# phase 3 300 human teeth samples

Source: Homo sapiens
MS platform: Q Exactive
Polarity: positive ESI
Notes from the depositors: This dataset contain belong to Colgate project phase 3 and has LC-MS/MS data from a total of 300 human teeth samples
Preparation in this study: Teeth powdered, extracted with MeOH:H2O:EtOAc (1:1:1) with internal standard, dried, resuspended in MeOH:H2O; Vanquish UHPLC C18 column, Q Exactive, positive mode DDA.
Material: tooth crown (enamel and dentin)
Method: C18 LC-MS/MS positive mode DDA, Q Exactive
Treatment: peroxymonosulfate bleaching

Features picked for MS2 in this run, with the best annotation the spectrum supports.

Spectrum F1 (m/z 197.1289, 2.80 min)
m/z 84.045=84 [C4H6NO+]; 86.097=100 [C5H12N+]; 95.086=3; 123.081=4 [C8H11O+ loss of C2H6N2O]; 152.107=7 [C9H14NO+ loss of CH3NO]; 179.106=4.
Call: Composition C10H17N2O2+; not identified further. Likely class: Carboxylic acids and derivatives.
Ranked candidates: N-(2-hydroxy-3-methylbutyl)-5-oxopyrrolidine-2-carboxamide, CC(C)C(O)CNC(=O)C1CCC(=O)N1 as [M+H-H2O]+, p=6%; Fasoracetam, O=C1CCC(C(=O)N2CCCCC2)N1 as [M+H]+, p=6%; N-(3-hydroxypentyl)-5-oxopyrrolidine-2-carboxamide, CCC(O)CCNC(=O)C1CCC(=O)N1 as [M+H-H2O]+, p=3%; something else, p=85%

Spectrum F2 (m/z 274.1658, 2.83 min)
m/z 70.065=23; 99.044=9 [C5H7O2+]; 101.060=38 [C5H9O2+]; 109.065=24 [C7H9O+]; 111.044=44 [C6H7O2+]; 111.081=58 [C7H11O+]; 113.060=85 [C6H9O2+]; 120.081=10; 123.081=11 [C8H11O+]; 131.050=26 [C9H7O+]; 147.117=13 [C11H15+]; 151.112=13 [C10H15O+]; 169.123=13 [C10H17O2+]; 175.112=12 [C12H15O+ loss of CH9NO4]; 183.102=14 [C10H15O3+ loss of C3H9NO2]; 183.138=11 [C11H19O2+ loss of C2H5NO3]; 193.123=100 [C12H17O2+ loss of CH7NO3]; 203.107=16 [C13H15O2+ loss of H9NO3]; 211.134=39 [C12H19O3+ loss of CH5NO2]; 216.102=17; 221.118=69 [C13H17O3+ loss of 2 H2O + NH3]; 239.128=62 [C13H19O4+ loss of H2O + NH3].
Call: Composition C13H24NO5+; not identified further.

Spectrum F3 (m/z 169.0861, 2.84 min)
m/z 55.055=17 [C4H7+]; 69.070=16 [C5H9+]; 81.070=8 [C6H9+ loss of C3H4O3]; 83.086=24 [C6H11+ loss of C3H2O3]; 86.097=9; 88.953=6; 93.070=27 [C7H9+ loss of C2H4O3]; 97.065=6 [C6H9O+ loss of C3H4O2]; 100.040=5; 100.112=51; 107.086=23 [C8H11+ loss of CH2O3]; 109.065=6 [C7H9O+ loss of C2H4O2]; 109.101=6; 110.069=12; 111.044=13 [C6H7O2+ loss of C3H6O]; 111.081=100 [C7H11O+ loss of C2H2O2]; 113.060=8 [C6H9O2+ loss of C3H4O]; 124.084=6; 125.096=77 [C8H13O+ loss of CO2]; 138.092=17; 153.091=22; 154.086=5.
Call: Composition C9H13O3+; not identified further.

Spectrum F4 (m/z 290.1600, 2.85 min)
m/z 59.050=38 [C3H7O+]; 70.066=43; 84.081=25; 95.086=40 [C7H11+]; 97.065=100 [C6H9O+]; 99.044=73 [C5H7O2+]; 99.081=26 [C6H11O+]; 101.060=55 [C5H9O2+]; 109.065=48 [C7H9O+]; 111.044=15 [C6H7O2+]; 111.081=27 [C7H11O+]; 113.060=27 [C6H9O2+]; 115.075=56 [C6H11O2+]; 120.081=44; 121.101=14 [C9H13+]; 123.081=55 [C8H11O+]; 125.060=14 [C7H9O2+]; 127.076=22 [C7H11O2+]; 131.071=60 [C6H11O3+]; 139.076=16 [C8H11O2+]; 169.086=66 [C9H13O3+]; 170.089=16.
Call: Composition C13H24NO6+; not identified further.

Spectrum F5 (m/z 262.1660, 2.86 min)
m/z 57.034=27 [C3H5O+]; 59.050=10 [C3H7O+]; 70.065=12; 84.081=7; 97.065=13 [C6H9O+]; 99.044=7 [C5H7O2+]; 99.081=100 [C6H11O+]; 101.060=40 [C5H9O2+]; 107.086=10 [C8H11+]; 109.065=20 [C7H9O+]; 109.101=7 [C8H13+]; 111.081=10 [C7H11O+]; 113.060=41 [C6H9O2+]; 121.101=13 [C9H13+]; 123.081=15 [C8H11O+]; 125.096=9 [C8H13O+]; 127.076=80 [C7H11O2+]; 149.096=7 [C10H13O+]; 167.107=20 [C10H15O2+ loss of C2H9NO3]; 169.086=44 [C9H13O3+ loss of C3H11NO2]; 193.098=22; 227.127=8.
Call: Ion C12H24NO5+, likely [M+NH4]+ of C12H20O5; structure open.

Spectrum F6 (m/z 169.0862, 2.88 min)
m/z 79.055=4 [C6H7+ loss of C3H6O3]; 81.070=40 [C6H9+ loss of C3H4O3]; 109.065=100 [C7H9O+ loss of C2H4O2]; 109.102=4; 110.069=3; 111.044=24 [C6H7O2+ loss of C3H6O]; 123.081=35 [C8H11O+ loss of CH2O2]; 123.117=4; 127.076=12 [C7H11O2+ loss of C2H2O]; 141.139=3; 151.076=6 [C9H11O2+ loss of H2O]; 152.072=3; 169.086=18 [C9H13O3+ (precursor)].
Call: Composition C9H13O3+; not identified further.

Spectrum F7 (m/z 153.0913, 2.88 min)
m/z 58.029=4; 59.050=3 [C3H7O+ loss of C6H6O]; 60.081=4; 67.054=5 [C5H7+ loss of C4H6O2]; 74.948=3; 79.055=6 [C6H7+ loss of C3H6O2]; 86.060=7; 93.070=20 [C7H9+ loss of C2H4O2]; 95.049=5 [C6H7O+ loss of C3H6O]; 95.086=6 [C7H11+ loss of C2H2O2]; 96.044=17; 107.086=12 [C8H11+ loss of CH2O2]; 109.101=8 [C8H13+ loss of CO2]; 110.060=22; 111.081=43 [C7H11O+ loss of C2H2O]; 112.007=6; 124.076=8; 130.017=12; 135.081=16 [C9H11O+ loss of H2O]; 153.092=100 [C9H13O2+ (precursor)].
Call: Composition C9H13O2+; not identified further.

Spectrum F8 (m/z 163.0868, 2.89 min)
m/z 70.066=9 [C4H8N+ loss of C5H3NO]; 91.054=4 [C7H7+ loss of C2H4N2O]; 105.070=100 [C8H9+ loss of CH2N2O]; 106.073=16; 122.097=47; 123.081=6 [C8H11O+ loss of CN2]; 123.100=6.
Call: Composition C9H11N2O+; not identified further.

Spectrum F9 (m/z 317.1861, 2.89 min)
m/z 70.066=100 [C4H8N+]; 248.128=16 [C14H18NO3+ loss of C4H7N]; 317.187=25 [C18H25N2O3+ (precursor)].
Call: Ion C18H25N2O3+, likely [M+H]+ of C18H24N2O3; structure open.

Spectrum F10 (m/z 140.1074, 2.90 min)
m/z 55.055=6 [C4H7+ loss of C4H7NO]; 58.066=2 [C3H8N+ loss of C5H6O]; 67.055=2 [C5H7+ loss of C3H7NO]; 69.070=2 [C5H9+ loss of C3H5NO]; 70.066=27 [C4H8N+ loss of C4H6O]; 84.045=2 [C4H6NO+ loss of C4H8]; 84.081=1 [C5H10N+ loss of C3H4O]; 94.006=1; 95.086=10 [C7H11+ loss of CH3NO]; 97.065=2 [C6H9O+ loss of C2H5N]; 97.101=3 [C7H13+ loss of HNCO]; 98.060=17 [C5H8NO+ loss of C3H6]; 98.097=4 [C6H12N+ loss of C2H2O]; 112.076=11 [C6H10NO+ loss of C2H4]; 122.097=4 [C8H12N+ loss of H2O]; 123.081=7 [C8H11O+ loss of NH3]; 123.089=1; 140.107=100 [C8H14NO+ (precursor)].
Call: Composition C8H14NO+; not identified further.

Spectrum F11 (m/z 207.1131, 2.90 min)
m/z 70.066=57 [C4H8N+]; 84.960=8; 91.054=6 [C7H7+]; 94.029=6 [C5H4NO+]; 105.070=5 [C8H9+]; 112.076=100 [C6H10NO+ loss of C5H5NO]; 114.055=5 [C5H8NO2+ loss of C6H7N]; 129.070=5 [C10H9+ loss of CH6N2O2]; 131.050=5 [C9H7O+ loss of C2H8N2O]; 140.071=23 [C7H10NO2+ loss of C4H5N]; 147.081=5 [C10H11O+ loss of CH4N2O]; 149.096=5 [C10H13O+ loss of CH2N2O]; 161.072=9 [C9H9N2O+ loss of C2H6O]; 161.096=5; 162.091=9 [C10H12NO+ loss of CH3NO]; 164.107=5 [C10H14NO+ loss of HNCO]; 175.087=4 [C10H11N2O+ loss of CH4O]; 179.118=8 [C10H15N2O+ loss of CO]; 188.108=5; 189.104=5 [C11H13N2O+ loss of H2O]; 190.087=7 [C11H12NO2+ loss of NH3]; 207.113=56 [C11H15N2O2+ (precursor)].
Call: Ion C11H15N2O2+, likely [M+H]+ of C11H14N2O2; structure open.

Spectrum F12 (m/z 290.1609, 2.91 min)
m/z 59.050=11 [C3H7O+]; 70.065=17; 95.086=18 [C7H11+]; 97.065=26 [C6H9O+]; 99.044=9 [C5H7O2+]; 101.060=31 [C5H9O2+]; 109.065=26 [C7H9O+]; 111.044=20 [C6H7O2+]; 113.060=14 [C6H9O2+]; 121.102=10 [C9H13+]; 123.081=24 [C8H11O+]; 127.076=32 [C7H11O2+]; 131.071=12 [C6H11O3+]; 139.112=16 [C9H15O+]; 155.071=12 [C8H11O3+]; 167.107=22 [C10H15O2+]; 169.086=100 [C9H13O3+]; 195.101=9 [C11H15O3+ loss of C2H9NO3]; 209.118=12 [C12H17O3+ loss of CH7NO3]; 227.129=16 [C12H19O4+ loss of CH5NO2]; 237.113=17 [C13H17O4+ loss of 2 H2O + NH3]; 255.124=10 [C13H19O5+ loss of H2O + NH3].
Call: Ion C13H24NO6+, likely [M+NH4]+ of C13H20O6; structure open.

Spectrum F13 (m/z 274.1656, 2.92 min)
m/z 70.065=7; 84.081=17; 101.060=42 [C5H9O2+]; 109.065=20 [C7H9O+]; 111.044=40 [C6H7O2+]; 111.081=56 [C7H11O+]; 113.060=73 [C6H9O2+]; 123.080=11 [C8H11O+]; 147.117=16 [C11H15+]; 149.060=7 [C9H9O2+]; 151.112=9 [C10H15O+]; 165.128=11 [C11H17O+]; 169.123=20 [C10H17O2+]; 175.111=24 [C12H15O+ loss of CH9NO4]; 181.086=12 [C10H13O3+ loss of C3H11NO2]; 193.123=100 [C12H17O2+ loss of CH7NO3]; 194.126=11; 203.108=22 [C13H15O2+ loss of H9NO3]; 211.134=47 [C12H19O3+ loss of CH5NO2]; 221.117=60 [C13H17O3+ loss of 2 H2O + NH3]; 239.128=87 [C13H19O4+ loss of H2O + NH3]; 257.137=8.
Call: Ion C13H24NO5+, likely [M+NH4]+ of C13H20O5; structure open.
Ranked candidates for C13H20O5 [M+NH4]+: CC1CC(C)(C2OC(=O)C(C)C(O)C2C)OC1=O, p=37%; CC(=O)C1(C)CC2(O)CC(C)(C(C)=O)OC2(C)O1, p=8%; something else, p=55%

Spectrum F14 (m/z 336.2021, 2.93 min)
m/z 55.055=6 [C4H7+]; 57.034=10 [C3H5O+]; 59.050=13 [C3H7O+]; 83.049=9 [C5H7O+]; 85.028=7 [C4H5O2+]; 95.086=15 [C7H11+]; 97.065=75 [C6H9O+]; 99.044=30 [C5H7O2+]; 101.060=69 [C5H9O2+]; 109.065=30 [C7H9O+]; 111.044=14 [C6H7O2+]; 115.076=100 [C6H11O2+]; 120.081=7; 123.081=81 [C8H11O+]; 125.060=27 [C7H9O2+]; 127.075=6 [C7H11O2+]; 137.097=7 [C9H13O+]; 141.091=8 [C8H13O2+]; 145.050=9 [C6H9O4+]; 157.087=7 [C8H13O3+]; 169.086=24 [C9H13O3+]; 203.091=6.
Call: Composition C15H30NO7+; not identified further.

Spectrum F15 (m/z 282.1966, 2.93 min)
m/z 70.066=33 [C4H8N+]; 84.081=4 [C5H10N+]; 109.076=9 [C6H9N2+]; 123.092=100 [C7H11N2+]; 124.096=11; 172.112=10 [C12H14N+]; 186.128=28 [C13H16N+ loss of C5H8N2]; 187.132=8; 212.144=3; 255.186=28 [C17H23N2+ loss of HCN]; 256.189=11; 282.196=8 [C18H24N3+ (precursor)].
Call: Composition C18H24N3+; not identified further.

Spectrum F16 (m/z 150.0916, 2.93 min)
m/z 58.066=15 [C3H8N+ loss of C6H4O]; 67.054=19 [C5H7+ loss of C4H5NO]; 79.054=15 [C6H7+ loss of C3H5NO]; 82.014=20; 93.070=34 [C7H9+ loss of C2H3NO]; 95.049=15 [C6H7O+ loss of C3H5N]; 96.045=36 [C5H6NO+ loss of C4H6]; 100.025=21; 107.086=28 [C8H11+ loss of HNCO]; 108.081=21 [C7H10N+ loss of C2H2O]; 109.101=18; 110.009=21; 110.060=100 [C6H8NO+ loss of C3H4]; 111.010=15; 111.068=36; 111.081=33 [C7H11O+ loss of C2HN]; 124.076=70 [C7H10NO+ loss of C2H2]; 124.112=23; 128.019=48; 129.020=17; 130.017=25; 134.097=20.
Call: Composition C9H12NO+; not identified further.

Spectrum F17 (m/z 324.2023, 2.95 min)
m/z 55.055=15 [C4H7+]; 59.050=25 [C3H7O+]; 69.070=15 [C5H9+]; 70.065=26; 71.050=14 [C4H7O+]; 72.081=16; 79.055=11 [C6H7+]; 84.081=11; 86.097=25; 95.086=63 [C7H11+]; 97.065=100 [C6H9O+]; 99.044=32 [C5H7O2+]; 101.060=34 [C5H9O2+]; 111.081=12 [C7H11O+]; 113.060=31 [C6H9O2+]; 115.075=11 [C6H11O2+]; 116.071=21; 123.081=32 [C8H11O+]; 125.060=11 [C7H9O2+]; 131.071=75 [C6H11O3+]; 141.092=12 [C8H13O2+]; 179.107=14 [C11H15O2+].
Call: Composition C14H30NO7+; not identified further.

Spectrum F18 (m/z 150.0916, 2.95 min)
m/z 69.034=2 [C4H5O+ loss of C5H7N]; 80.050=2 [C5H6N+ loss of C4H6O]; 82.014=2; 86.993=2; 94.029=2 [C5H4NO+ loss of C4H8]; 94.065=1 [C6H8N+ loss of C3H4O]; 100.024=4; 105.004=1; 105.033=2 [C7H5O+ loss of C2H7N]; 105.070=5 [C8H9+ loss of CH3NO]; 105.963=1; 107.085=2 [C8H11+ loss of HNCO]; 108.044=1 [C6H6NO+ loss of C3H6]; 108.081=4 [C7H10N+ loss of C2H2O]; 110.009=6; 117.058=3; 122.060=3 [C7H8NO+ loss of C2H4]; 122.097=29 [C8H12N+ loss of CO]; 123.100=1; 128.020=12; 132.081=4 [C9H10N+ loss of H2O]; 150.092=100 [C9H12NO+ (precursor)].
Call: Composition C9H12NO+; not identified further.

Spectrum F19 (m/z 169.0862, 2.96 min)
m/z 55.055=12 [C4H7+]; 69.070=20 [C5H9+]; 81.070=5 [C6H9+ loss of C3H4O3]; 82.073=6; 83.086=17 [C6H11+ loss of C3H2O3]; 85.065=4 [C5H9O+ loss of C4H4O2]; 86.097=6; 88.953=10; 89.071=5; 93.070=30 [C7H9+ loss of C2H4O3]; 97.065=7 [C6H9O+ loss of C3H4O2]; 100.112=42; 107.086=21 [C8H11+ loss of CH2O3]; 109.065=9 [C7H9O+ loss of C2H4O2]; 110.068=13; 111.044=9 [C6H7O2+ loss of C3H6O]; 111.081=100 [C7H11O+ loss of C2H2O2]; 113.060=7 [C6H9O2+ loss of C3H4O]; 124.084=5; 125.096=71 [C8H13O+ loss of CO2]; 138.092=17; 153.092=29.
Call: Composition C9H13O3+; not identified further.

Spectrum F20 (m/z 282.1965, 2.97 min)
m/z 70.066=36 [C4H8N+]; 84.081=5 [C5H10N+]; 86.097=7 [C5H12N+]; 97.065=4; 109.076=12 [C6H9N2+]; 123.092=100 [C7H11N2+]; 124.095=4; 172.112=10 [C12H14N+]; 186.128=33 [C13H16N+ loss of C5H8N2]; 212.142=5; 255.186=42 [C17H23N2+ loss of HCN]; 282.195=7 [C18H24N3+ (precursor)].
Call: Composition C18H24N3+; not identified further.

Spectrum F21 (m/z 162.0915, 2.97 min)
m/z 67.055=1 [C5H7+ loss of C5H5NO]; 83.108=2; 83.940=2; 84.960=2; 97.064=1 [C6H9O+ loss of C4H3N]; 98.041=1; 105.034=11 [C7H5O+ loss of C3H7N]; 116.071=5; 117.070=2 [C9H9+ loss of CH3NO]; 120.081=6 [C8H10N+ loss of C2H2O]; 134.061=2 [C8H8NO+ loss of C2H4]; 145.065=2 [C10H9O+ loss of NH3]; 145.076=2; 145.101=2; 146.060=2 [C9H8NO+ loss of CH4]; 147.069=2 [C9H9NO+•]; 150.055=2; 162.091=100 [C10H12NO+ (precursor)].
Call: Ion C10H12NO+, likely [M+H]+ of C10H11NO; structure open.

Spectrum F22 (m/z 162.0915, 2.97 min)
m/z 55.055=3 [C4H7+]; 57.070=5 [C4H9+]; 70.065=4 [C4H8N+ loss of C6H4O]; 74.095=2; 80.050=3 [C5H6N+ loss of C5H6O]; 89.060=6; 91.054=6 [C7H7+ loss of C3H5NO]; 95.060=3; 96.044=5 [C5H6NO+ loss of C5H6]; 105.034=44 [C7H5O+ loss of C3H7N]; 105.070=6 [C8H9+ loss of C2H3NO]; 107.070=3; 118.065=4 [C8H8N+ loss of C2H4O]; 120.081=8 [C8H10N+ loss of C2H2O]; 122.060=7 [C7H8NO+ loss of C3H4]; 135.081=3 [C9H11O+ loss of HCN]; 136.076=5 [C8H10NO+ loss of C2H2]; 145.076=7; 146.059=3; 162.091=100 [C10H12NO+ (precursor)].
Call: Composition C10H12NO+; not identified further.

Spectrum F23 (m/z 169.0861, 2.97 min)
m/z 69.034=4; 70.065=5; 79.055=8 [C6H7+ loss of C3H6O3]; 81.070=39 [C6H9+ loss of C3H4O3]; 95.085=3; 99.055=5; 99.080=4 [C6H11O+ loss of C3H2O2]; 109.065=100 [C7H9O+ loss of C2H4O2]; 110.068=3; 111.044=25 [C6H7O2+ loss of C3H6O]; 113.060=4; 123.081=41 [C8H11O+ loss of CH2O2]; 127.076=11 [C7H11O2+ loss of C2H2O]; 141.092=5 [C8H13O2+ loss of CO]; 151.075=7 [C9H11O2+ loss of H2O]; 169.087=22 [C9H13O3+ (precursor)].
Call: Composition C9H13O3+; not identified further.

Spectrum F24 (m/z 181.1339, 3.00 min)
m/z 70.065=2 [C4H8N+]; 79.055=1; 85.076=5 [C4H9N2+ loss of C6H8O]; 93.070=2; 97.065=2 [C6H9O+ loss of C4H8N2]; 121.101=5 [C9H13+ loss of CH4N2O]; 123.081=42 [C8H11O+ loss of C2H6N2]; 125.071=2 [C6H9N2O+ loss of C4H8]; 134.096=1; 135.081=2 [C9H11O+ loss of CH6N2]; 136.113=2 [C9H14N+ loss of CH3NO]; 138.079=3; 138.128=1; 139.087=14 [C7H11N2O+ loss of C3H6]; 162.092=1; 163.123=2; 164.107=2 [C10H14NO+ loss of NH3]; 181.134=100 [C10H17N2O+ (precursor)].
Call: Composition C10H17N2O+; not identified further.

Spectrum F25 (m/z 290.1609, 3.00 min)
m/z 70.065=14; 95.086=12 [C7H11+]; 97.065=34 [C6H9O+]; 99.044=9 [C5H7O2+]; 101.060=41 [C5H9O2+]; 109.065=24 [C7H9O+]; 111.044=17 [C6H7O2+]; 113.060=15 [C6H9O2+]; 120.081=31; 121.102=18 [C9H13+]; 123.081=28 [C8H11O+]; 125.061=8 [C7H9O2+]; 127.076=45 [C7H11O2+]; 137.097=9 [C9H13O+]; 139.112=14 [C9H15O+]; 167.107=22 [C10H15O2+]; 169.086=100 [C9H13O3+]; 195.102=10 [C11H15O3+ loss of C2H9NO3]; 209.117=12 [C12H17O3+ loss of CH7NO3]; 227.128=19 [C12H19O4+ loss of CH5NO2]; 237.112=17 [C13H17O4+ loss of 2 H2O + NH3]; 290.157=8 [C13H24NO6+ (precursor)].
Call: Composition C13H24NO6+; not identified further.
